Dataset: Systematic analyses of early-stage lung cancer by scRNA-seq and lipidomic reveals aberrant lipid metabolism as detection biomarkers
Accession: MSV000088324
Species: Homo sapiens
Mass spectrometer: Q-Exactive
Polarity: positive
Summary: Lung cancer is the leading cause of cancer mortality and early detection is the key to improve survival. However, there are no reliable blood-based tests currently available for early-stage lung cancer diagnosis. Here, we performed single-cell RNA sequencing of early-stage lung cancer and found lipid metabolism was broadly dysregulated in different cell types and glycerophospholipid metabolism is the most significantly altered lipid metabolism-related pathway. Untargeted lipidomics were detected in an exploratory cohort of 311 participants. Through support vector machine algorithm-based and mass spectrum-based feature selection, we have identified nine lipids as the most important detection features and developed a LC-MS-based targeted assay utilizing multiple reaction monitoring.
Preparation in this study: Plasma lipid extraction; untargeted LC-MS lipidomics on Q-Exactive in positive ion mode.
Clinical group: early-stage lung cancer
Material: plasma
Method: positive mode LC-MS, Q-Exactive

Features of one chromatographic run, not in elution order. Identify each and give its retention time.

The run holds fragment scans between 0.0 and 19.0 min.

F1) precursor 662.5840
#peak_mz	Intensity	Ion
81.0705	136	C6H9+
83.0862	98	C6H11+
95.0861	177	C7H11+
107.0860	82	C8H11+
109.1016	162	C8H13+
121.1015	82	C9H13+
133.1014	82	C10H13+
135.1170	151	C10H15+
147.1169	258	C11H15+
149.1324	87	C11H17+
161.1325	213	C12H17+
175.1484	108	C13H19+
369.3517	999	C27H45+
370.3550	159
Interpretation: CE 18:4, C45H72O2, [M+NH4]+; cholesteryl ester by its class-specific fragments. Eluted at 982 s.

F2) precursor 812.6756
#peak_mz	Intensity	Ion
57.0707	150	C4H9+
67.0550	174	C5H7+
71.0863	217	C5H11+
79.0549	114	C6H7+
81.0705	246	C6H9+
85.1019	177	C6H13+
86.0971	156	C5H12N+
91.0548	151	C7H7+
95.0862	280	C7H11+
105.0704	100	C8H9+
184.0736	999
467.4098	601	C29H55O4+
468.4145	107
539.4108	140	C35H55O4+
Interpretation: Formula only (level 4): ion C51H90NO6+; adduct uncertain. Eluted at 910 s.

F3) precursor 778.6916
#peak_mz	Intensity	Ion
67.0551	308	C5H7+
69.0707	261	C5H9+
71.0863	283	C5H11+
81.0705	538	C6H9+
83.0862	240	C6H11+
88.1127	999
95.0861	543	C7H11+
109.1017	243	C8H13+
121.1014	199	C9H13+
307.2249	250
367.3363	484	C27H43+
399.3620	257	C28H47O+
481.4268	237	C30H57O4+
589.5197	212	C38H69O4+
Interpretation: Composition C48H92NO6+; not identified further. Likely class: Glycerolipids. Eluted at 940 s.

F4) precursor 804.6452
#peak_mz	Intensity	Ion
57.0708	166	C4H9+
67.0550	137	C5H7+
71.0863	156	C5H11+
81.0706	264	C6H9+
86.0972	160	C5H12N+
88.1127	487	C5H14N+
95.0861	287	C7H11+
109.1017	132	C8H13+
184.0736	999
185.0774	160
439.3774	170	C27H51O4+
467.4103	215	C29H55O4+
531.3818	281	C29H56O6P+
615.4756	227	C35H68O6P+
Interpretation: PC 37:0, C45H90NO8P, [M+H]+; phosphatidylcholine by its class-specific fragments. Sum composition; the individual chains are not resolved. Eluted at 879 s.

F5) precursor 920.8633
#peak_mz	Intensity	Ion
69.0706	512	C5H9+
71.0862	635	C5H11+
81.0705	737	C6H9+
83.0861	563	C6H11+
85.1016	415	C6H13+
88.1127	977	C5H14N+
91.9306	620
95.0860	999	C7H11+
97.1015	436	C7H13+
109.1016	562	C8H13+
184.0732	564
621.5790	591	C40H77O4+
647.5980	798	C42H79O4+
649.6149	766	C42H81O4+
Interpretation: Precursor ion composition C58H114NO6+; no structure assigned. Eluted at 1049 s.

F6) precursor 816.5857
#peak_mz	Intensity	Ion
59.0613	128
60.0816	40	C3H10N+
86.0971	191	C5H12N+
95.0861	40	C7H11+
125.0001	106	C2H6O4P+
184.0736	999
185.0772	170
186.0781	58
277.2170	40	C18H29O2+
Interpretation: Lipid: PC O-40:8 (C48H82NO7P, [M+H]+). Only the total of carbons and double bonds is known. Eluted at 857 s.

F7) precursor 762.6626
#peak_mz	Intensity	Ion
57.0707	504	C4H9+
67.0550	557	C5H7+
69.0707	469	C5H9+
71.0863	589	C5H11+
81.0706	999	C6H9+
83.0862	441	C6H11+
93.0704	544	C7H9+
95.0861	973	C7H11+
109.1016	426	C8H13+
184.0737	515
367.3365	530	C27H43+
467.4109	648	C29H55O4+
489.3949	575	C31H53O4+
573.4894	500	C37H65O4+
Interpretation: Level 3: TG 44:3 | C47H84O6 | [M+NH4]+. Eluted at 911 s.

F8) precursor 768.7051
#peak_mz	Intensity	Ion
57.0708	500	C4H9+
67.0551	217	C5H7+
69.0707	252	C5H9+
71.0863	552	C5H11+
81.0706	540	C6H9+
83.0862	264	C6H11+
85.1019	370	C6H13+
95.0861	739	C7H11+
102.1283	842
109.1016	391	C8H13+
367.3362	255	C27H43+
495.4417	966	C31H59O4+
523.4730	999	C33H63O4+
524.4765	274
Interpretation: Composition C47H94NO6+; not identified further. Eluted at 966 s.

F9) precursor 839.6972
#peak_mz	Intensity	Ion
86.0971	183	C5H12N+
88.1127	113	C5H14N+
102.1282	48	C6H16N+
125.0001	92	C2H6O4P+
184.0736	999
367.3359	63
Interpretation: Level 3: SM 44:3;O2 | C49H95N2O6P | [M+H]+. Eluted at 847 s.

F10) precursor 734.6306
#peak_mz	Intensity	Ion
57.0707	523	C4H9+
67.0550	650	C5H7+
69.0706	320	C5H9+
81.0706	744	C6H9+
83.0861	254	C6H11+
88.1127	999
95.0861	672	C7H11+
109.1016	385	C8H13+
127.1120	288	C8H15O+
184.0736	460
279.2323	312	C18H31O2+
437.3629	844	C27H49O4+
463.3786	880	C29H51O4+
573.4885	707	C37H65O4+
Interpretation: The ion is best explained as C45H84NO6+. Eluted at 879 s.

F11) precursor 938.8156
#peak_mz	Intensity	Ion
67.0550	723	C5H7+
69.0707	409	C5H9+
71.0863	408	C5H11+
79.0550	386	C6H7+
81.0706	970	C6H9+
83.0862	423	C6H11+
91.0547	469	C7H7+
93.0705	423	C7H9+
95.0861	999	C7H11+
105.0703	369	C8H9+
109.1016	600	C8H13+
264.2682	451	C18H34N+
591.5355	395	C38H71O4+
617.5524	469	C40H73O4+
Interpretation: Precursor ion composition C60H108NO6+; no structure assigned. Eluted at 996 s.
